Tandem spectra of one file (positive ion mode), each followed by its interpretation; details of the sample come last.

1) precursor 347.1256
strong (>30%): 329.1148 [C17H17N2O5+ (loss of H2O)] 347.1257 [precursor]
medium (5-30%): 187.1102 193.0773 [C13H9N2+] 201.1246 211.0876 [C13H11N2O+] 239.0792 265.0990 [C16H13N2O2+ (loss of CH6O4)] 283.1087 [C16H15N2O3+ (loss of CH2O2 + H2O)] 293.0910 [C17H13N2O3+ (loss of 3 H2O)] 301.1226 [C16H17N2O4+ (loss of CH2O2)] 311.1051 [C17H15N2O4+ (loss of 2 H2O)] 328.1997 345.2050
Result: Best ion formula, uncertain: C17H19N2O6+. Estimated probability 0.86. RT 2.3 min.
Structure candidates for C17H18N2O6 [M+H]+, most likely first: Nifedipine, COC(=O)C1=C(C)NC(C)=C(C(=O)OC)C1c1ccccc1[N+](=O)[O-] (0.35); O=C(O)CCC(=O)c1c(CO)c2cc(C3CCOC3)cnc2[nH]c1=O (0.03); other (0.62)

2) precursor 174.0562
strong (>30%): 146.0618 [C9H8NO+ (loss of CO)]
medium (5-30%): 128.0502 [C9H6N+ (loss of CH2O2)] 147.0613 174.0577
weak (<5%): 88.0144 105.0707 128.1040 131.0353 132.0426 132.9573 150.0113 158.1060
Result: Ion formula C10H8NO2+; adduct and structure open. Estimated probability 0.99. RT 2.5 min.
Structure candidates, most likely first: N-Phenylmaleimide, O=C1C=CC(=O)N1c1ccccc1 as [M+H]+ (0.09); (2-oxo-2,3-dihydro-1H-indol-3-yl)acetic acid, O=C(O)CC1C(O)=Nc2ccccc21 as [M+H-H2O]+ (0.06); other (0.85)

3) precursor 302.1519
strong (>30%): 159.0939 [C10H11N2+] 285.1251 [C16H17N2O3+ (loss of NH3)] 302.1516 [precursor]
medium (5-30%): 86.0967 [C5H12N+] 116.0710 [C5H10NO2+] 130.0666 [C9H8N+] 132.0845 143.0940 144.0822 [C10H10N+] 160.0932 171.0771 [C7H11N2O3+] 193.1419 286.1298 300.1988
Result: trp-pro, NC(Cc1c[nH]c2ccccc12)C(=O)N1CCCC1C(=O)O or a close isomer (C16H19N3O3, [M+H]+). Likely class: Carboxylic acids and derivatives. Estimated probability 0.93. RT 2.5 min.
Structure candidates for C16H19N3O3 [M+H]+, most likely first: trp-pro, NC(Cc1c[nH]c2ccccc12)C(=O)N1CCCC1C(=O)O (0.93); other (0.07)

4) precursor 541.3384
strong (>30%): 191.0721 [C11H11O3+] 541.3397 [precursor]
medium (5-30%): 129.1413 248.1304 [C14H18NO3+] 377.2579
weak (<5%): 116.0709 [C5H10NO2+] 151.0783 155.1187 [C8H15N2O+] 182.0915 [C8H12N3O2+] 192.0750 303.1726 378.2578 [C24H32N3O+] 393.2826 [C27H37O2+] 539.2651
Result: Ion C30H45N4O5+, likely [M+H]+ of C30H44N4O5; structure open. Estimated probability 0.92. RT 2.5 min.

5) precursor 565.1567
strong (>30%): 547.1425 [C26H27O13+ (loss of H2O)] 565.1548 [precursor]
medium (5-30%): 295.0621 [C17H11O5+] 325.0772 [C11H17O11+] 337.0723 [C19H13O6+] 379.0764 397.0919 [C21H17O8+] 409.0919 427.1051 433.0933 [C24H17O8+] 469.1147 [C24H21O10+ (loss of C2H8O4)] 499.1228 [C25H23O11+ (loss of CH6O3)] 562.2682 563.2712
Result: Schaftoside, O=c1cc(-c2ccc(O)cc2)oc2c(C3OCC(O)C(O)C3O)c(O)c(C3OC(CO)C(O)C(O)C3O)c(O)c12 or a close isomer (C26H28O14, [M+H]+). Estimated probability 0.93. RT 2.6 min.
Structure candidates for C26H28O14 [M+H]+, most likely first: Schaftoside, O=c1cc(-c2ccc(O)cc2)oc2c(C3OCC(O)C(O)C3O)c(O)c(C3OC(CO)C(O)C(O)C3O)c(O)c12 (0.46); Isoschaftoside, O=c1cc(-c2ccc(O)cc2)oc2c(C3OC(CO)C(O)C(O)C3O)c(O)c(C3OCC(O)C(O)C3O)c(O)c12 (0.20); Apigenin 6-C-glucoside 8-C-arabinoside, O=c1cc(-c2ccc(O)cc2)oc2c(C3OC(CO)C(O)C3O)c(O)c(C3OC(CO)C(O)C(O)C3O)c(O)c12 (0.15); O=c1cc(-c2ccc(O)cc2)oc2c(C3OC(CO)C(O)C(O)C3O)c(O)c(C3OC(CO)C(O)C3O)c(O)c12 (0.05); O=c1c(C2OCC(O)C(O)C2O)c(-c2ccc(O)cc2)oc2c(C3OC(CO)C(O)C(O)C3O)c(O)cc(O)c12 (0.03); other (0.11)

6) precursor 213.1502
strong (>30%): 135.1180 [C10H15+ (loss of C2H6O3)] 195.1396 [C12H19O2+ (loss of H2O)] 213.1505 [precursor]
medium (5-30%): 93.0717 [C7H9+] 133.1024 [C10H13+ (loss of C2H8O3)] 136.1209 196.1446
weak (<5%): 126.0671 135.0882 151.1138 [C10H15O+ (loss of C2H6O2)] 161.9987 177.1293 [C12H17O+ (loss of 2 H2O)] 189.1226 191.1487
Result: Ion C12H21O3+, likely [M+H]+ of C12H20O3; structure open. Estimated probability 0.93. RT 2.7 min.
Structure candidates for C12H20O3 [M+H]+, most likely first: cucurbic acid, CCC=CCC1C(O)CCC1CC(=O)O (0.26); other (0.74)

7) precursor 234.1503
strong (>30%): 201.1166 216.1398 [C14H18NO+ (loss of H2O)] 234.1509 [precursor]
medium (5-30%): 133.0988 145.0895 173.0850 179.1118 186.0924 [C12H12NO+ (loss of C2H8O)] 202.1178 215.1332 217.1443
weak (<5%): 85.0855 202.1512 203.1605
Result: Ion formula C14H20NO2+; adduct and structure open. Estimated probability 1.00. RT 3.2 min.

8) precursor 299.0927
strong (>30%): 107.0493 [C7H7O+] 281.0797 [C17H13O4+ (loss of H2O)] 299.0948 [precursor]
medium (5-30%): 77.0359 86.0322 116.0729 144.0555 199.0824 211.1151 217.1662 239.0750 253.0884 [C16H13O3+ (loss of CH2O2)] 254.1922 279.1120
Result: Ion formula C17H15O5+; adduct and structure open. Estimated probability 0.91. RT 3.6 min.

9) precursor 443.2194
strong (>30%): 177.0564 [C10H9O3+] 267.1726 443.2205 [precursor]
medium (5-30%): 117.0332 [C8H5O+] 145.0282 [C9H5O2+] 146.0320 148.1136 [C10H14N+] 149.0642 178.0595 202.0955 235.1417 250.1507 268.1786 293.1493 [C15H21N2O4+]
Result: Ion formula C24H31N2O6+; adduct and structure open. Likely class: Cinnamic acids and derivatives. Estimated probability 0.95. RT 3.8 min.

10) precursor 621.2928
strong (>30%): 166.0878 [C9H12NO2+] 311.1385 337.1220 577.3041 [C32H41N4O6+ (loss of CO2)] 603.2819 [C33H39N4O7+ (loss of H2O)] 621.2887 [precursor]
medium (5-30%): 164.0733 279.1110 312.1457 [C15H22NO6+] 313.1555 339.1339 436.2245 452.2206 462.2032
Result: Ion C33H41N4O8+, likely [M+H]+ of C33H40N4O8; structure open. Estimated probability 0.94. RT 4.0 min.

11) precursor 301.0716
strong (>30%): 258.0522 286.0503 301.0723 [precursor]
medium (5-30%): 107.0500 [C7H7O+] 229.0569 286.0181
weak (<5%): 119.9248 167.9969 187.0977 190.0427 254.1879 257.0494 276.1609 287.0577 [C15H11O6+ (loss of CH2)]
Result: Ion formula C16H13O6+; adduct and structure open. Likely class: Flavonoids. Estimated probability 0.99. RT 4.6 min.

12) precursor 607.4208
strong (>30%): 421.3472 439.3583 [C30H47O2+] 457.3680 [C30H49O3+]
medium (5-30%): 117.0703 [C9H9+] 163.1501 [C12H19+] 165.1303 207.1762 [C14H23O+] 215.1819 [C16H23+] 440.3591 441.3685 458.3708 589.2524 589.4103 [C35H57O7+ (loss of H2O)] 605.3391
Result: Ion formula C35H59O8+; adduct and structure open. Estimated probability 0.93. RT 5.6 min.
Structure candidates for C35H58O8 [M+H]+, most likely first: CC1(C)CC2C3=CCC4C5(C)CCC(O)C(C)(CO)C5CCC4(C)C3(C)CCC2(C)C(OC2OCC(O)C(O)C2O)C1O (0.19); CC1(C)CC2C3=CCC4C5(C)CCC(O)C(C)(C)C5CCC4(C)C3(C)CCC2(COC2OCC(O)C(O)C2O)C(O)C1O (0.08); CC1(C)CC2C3=CCC4C5(C)CCC(O)C(C)(CO)C5CCC4(C)C3(C)CCC2(C)C(O)C1OC1OCC(O)C(O)C1O (0.05); other (0.68)

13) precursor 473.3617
strong (>30%): 95.0858 [C7H11+] 133.1018 [C10H13+] 145.1013 [C11H13+] 161.1336 [C12H17+] 173.1329 [C13H17+] 175.1498 [C13H19+] 187.1500 [C14H19+] 427.3271 [C28H43O3+ (loss of C2H6O)] 455.3195 455.3474 473.3606 [precursor]
medium (5-30%): 119.0856 [C9H11+] 147.1186 [C11H15+] 149.1332 [C11H17+]
Result: Ion formula C30H49O4+; adduct and structure open. Estimated probability 0.99. RT 5.8 min.

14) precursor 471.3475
strong (>30%): 145.1021 [C11H13+] 171.1192 [C13H15+] 173.1336 [C13H17+] 187.1493 [C14H19+] 201.1655 [C15H21+] 453.3386 [C30H45O3+ (loss of H2O)] 471.3465 [precursor]
medium (5-30%): 123.1183 [C9H15+] 135.1189 [C10H15+] 221.1941 427.3181 [C28H43O3+ (loss of C2H4O)] 435.3143 454.3519 469.3241
Result: Ion formula C30H47O4+; adduct and structure open. Estimated probability 0.96. RT 6.0 min.

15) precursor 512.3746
strong (>30%): 471.3483 [C30H47O4+ (loss of C2H3N)]
medium (5-30%): 124.0403 [C6H6NO2+] 133.1028 [C10H13+] 145.1046 163.1513 175.1501 [C13H19+] 185.1331 [C14H17+] 193.1615 [C13H21O+] 205.1591 [C14H21O+] 233.1991 435.3305 [C30H43O2+ (loss of C2H7NO2)] 453.3380 [C30H45O3+ (loss of C2H5NO)] 469.3283 [C30H45O4+ (loss of C2H5N)] 472.3507
Result: Ion formula C32H50NO4+; adduct and structure open. This ion alone may not settle the call. Estimated probability 0.95. RT 6.4 min.

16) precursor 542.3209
strong (>30%): 104.1075 [C5H14NO+] 184.0762 [C12H10NO+] 483.2480 [C23H41NaO7P+ (loss of C3H9N)] 542.3217 [precursor]
medium (5-30%): 125.0032 484.2554 539.3530 540.3805
weak (<5%): 86.0945 146.9826 [C2H5NaO4P+] 337.2133 [C16H34O5P+] 337.2797 498.3628 539.8201
Result: Ion formula C26H50NNaO7P+; adduct and structure open. Likely class: Glycerophospholipids. Estimated probability 0.97. RT 7.3 min.

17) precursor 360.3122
strong (>30%): 264.2713 [C18H34N+ (loss of C2H8O4)] 282.2828 [C18H36NO+ (loss of C2H6O3)] 325.2932 342.3029 [C20H40NO3+ (loss of H2O)] 360.3124 [precursor]
medium (5-30%): 102.0504 129.1030 254.2819 254.2968 265.2578 300.2935 [C18H38NO2+ (loss of C2H4O2)] 324.2839 343.3068 358.2846
Result: Ion formula C20H42NO4+; adduct and structure open. Estimated probability 0.96. RT 7.7 min.

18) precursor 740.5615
strong (>30%): 184.0753 738.5458 740.5677 [precursor]
medium (5-30%): 114.0662 157.8767 184.1037 379.2835 [C23H39O4+] 552.6981 578.4377 578.5120 605.5494 736.5630 737.5369 738.4999
Result: ether phosphatidylcholine; PC O-34:4; C42H78NO7P; [M+H]+. RT 12.1 min.

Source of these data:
Sample origin: Mus musculus
Mass spectrometer: maXis
Preparation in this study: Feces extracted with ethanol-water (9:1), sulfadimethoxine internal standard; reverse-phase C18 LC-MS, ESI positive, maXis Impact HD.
Sample: time: 11 months; antibiotics: none; genotype: Cd8a knockout; extract: ethanol-water (9:1); strain: C57Bl/6; method: reverse phase C18, ESI positive, maXis Impact HD; health: CD8KO; treatment: normal chow diet; material: feces
Project: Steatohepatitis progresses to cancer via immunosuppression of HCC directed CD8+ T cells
